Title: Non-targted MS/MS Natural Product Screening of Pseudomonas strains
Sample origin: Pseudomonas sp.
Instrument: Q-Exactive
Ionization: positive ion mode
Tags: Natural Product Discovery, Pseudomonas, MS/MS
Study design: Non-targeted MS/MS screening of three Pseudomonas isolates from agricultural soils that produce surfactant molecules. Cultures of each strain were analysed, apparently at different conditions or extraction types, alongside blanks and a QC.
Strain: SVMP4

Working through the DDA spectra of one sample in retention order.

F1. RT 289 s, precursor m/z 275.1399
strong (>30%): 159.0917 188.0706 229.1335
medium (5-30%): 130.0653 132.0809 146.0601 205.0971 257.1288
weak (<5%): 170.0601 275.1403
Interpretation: Ion C15H19N2O3+, likely [M+H]+ of C15H18N2O3; structure open. Class: Carboxylic acids and derivatives.
Peak assignments: 130.0653 C9H8N+; 132.0809 C9H10N+; 146.0601 C9H8NO+; 159.0917 C10H11N2+; 170.0601 C11H8NO+; 188.0706 C11H10NO2+; 205.0971 C11H13N2O2+; 229.1335 C14H17N2O+; 257.1288 C15H17N2O2+; 275.1403 C15H19N2O3+ (precursor)
Structure candidates for C15H18N2O3 [M+H]+, most likely first: 3-(1H-indol-3-yl)-2-(2-methylpropanamido)propanoic acid, CC(C)C(=O)NC(Cc1c[nH]c2ccccc12)C(=O)O (7%); C4:0 N-Acyl Tryptophan, CCCC(=O)NC(Cc1c[nH]c2ccccc12)C(=O)O (in silico) (5%); other (88%)

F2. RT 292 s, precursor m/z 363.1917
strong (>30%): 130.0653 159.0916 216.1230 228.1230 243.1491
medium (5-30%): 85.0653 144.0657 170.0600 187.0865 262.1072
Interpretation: Ion C19H27N2O5+, likely [M+H]+ of C19H26N2O5; structure open.
Peak assignments: 85.0653 C5H9O+; 130.0653 C9H8N+; 144.0657 C6H10NO3+; 159.0916 C10H11N2+; 170.0600 C11H8NO+; 187.0865 C11H11N2O+; 216.1230 C10H18NO4+; 228.1230 C11H18NO4+; 243.1491 C15H19N2O+; 262.1072 C14H16NO4+

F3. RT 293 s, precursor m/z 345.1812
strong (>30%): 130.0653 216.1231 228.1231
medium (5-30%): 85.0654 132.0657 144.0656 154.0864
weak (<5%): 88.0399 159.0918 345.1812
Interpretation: The ion is C19H25N2O4+.
Peak assignments: 85.0654 C5H9O+; 130.0653 C9H8N+; 132.0657 C5H10NO3+; 144.0656 C6H10NO3+; 154.0864 C8H12NO2+; 216.1231 C10H18NO4+; 228.1231 C11H18NO4+; 345.1812 C19H25N2O4+ (precursor)

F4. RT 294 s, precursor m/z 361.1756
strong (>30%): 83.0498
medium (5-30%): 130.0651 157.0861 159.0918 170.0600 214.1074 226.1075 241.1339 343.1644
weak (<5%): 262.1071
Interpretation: Best ion formula, uncertain: C19H25N2O5+.
Peak assignments: 83.0498 C5H7O+; 130.0651 C9H8N+; 157.0861 C8H13O3+; 159.0918 C10H11N2+; 170.0600 C11H8NO+; 214.1074 C10H16NO4+; 226.1075 C11H16NO4+; 241.1339 C15H17N2O+; 262.1071 C14H16NO4+

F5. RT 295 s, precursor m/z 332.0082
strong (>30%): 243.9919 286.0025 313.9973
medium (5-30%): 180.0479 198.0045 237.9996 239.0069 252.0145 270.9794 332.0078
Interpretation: Ion C12H14NO4S3+, likely [M+H]+ of C12H13NO4S3; structure open. Class: Benzothiazines.
Peak assignments: 180.0479 C9H10NOS+; 198.0045 C8H8NOS2+; 237.9996 C10H8NO2S2+; 243.9919 C9H10NOS3+; 252.0145 C11H10NO2S2+; 286.0025 C11H12NO2S3+; 313.9973 C12H12NO3S3+; 332.0078 C12H14NO4S3+ (precursor)

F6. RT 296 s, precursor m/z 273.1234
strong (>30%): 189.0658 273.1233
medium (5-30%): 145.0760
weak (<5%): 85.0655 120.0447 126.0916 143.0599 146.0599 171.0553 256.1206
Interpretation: Ion C15H17N2O3+, likely [M+H]+ of C15H16N2O3; structure open.
Peak assignments: 126.0916 C7H12NO+; 145.0760 C9H9N2+; 171.0553 C10H7N2O+; 189.0658 C10H9N2O2+; 273.1233 C15H17N2O3+ (precursor)

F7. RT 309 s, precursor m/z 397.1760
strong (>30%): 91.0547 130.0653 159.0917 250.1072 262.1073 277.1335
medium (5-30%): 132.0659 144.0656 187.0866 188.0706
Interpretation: Ion C22H25N2O5+, likely [M+H]+ of C22H24N2O5; structure open.
Peak assignments: 91.0547 C7H7+; 130.0653 C9H8N+; 132.0659 C5H10NO3+; 144.0656 C6H10NO3+; 159.0917 C10H11N2+; 187.0866 C11H11N2O+; 188.0706 C11H10NO2+; 250.1072 C13H16NO4+; 262.1073 C14H16NO4+; 277.1335 C18H17N2O+
Structure candidates for C22H24N2O5 [M+H]+, most likely first: O=C(Cc1ccccc1)NC(Cc1c[nH]c2ccccc12)C(=O)OCC(O)CO (in silico) (19%); other (81%)

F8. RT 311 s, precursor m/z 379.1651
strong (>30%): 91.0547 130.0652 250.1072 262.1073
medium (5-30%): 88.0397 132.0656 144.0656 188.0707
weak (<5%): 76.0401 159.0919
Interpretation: The ion is C22H23N2O4+.
Peak assignments: 76.0401 C2H6NO2+; 88.0397 C3H6NO2+; 91.0547 C7H7+; 130.0652 C9H8N+; 132.0656 C5H10NO3+; 144.0656 C6H10NO3+; 159.0919 C10H11N2+; 188.0707 C11H10NO2+; 250.1072 C13H16NO4+; 262.1073 C14H16NO4+
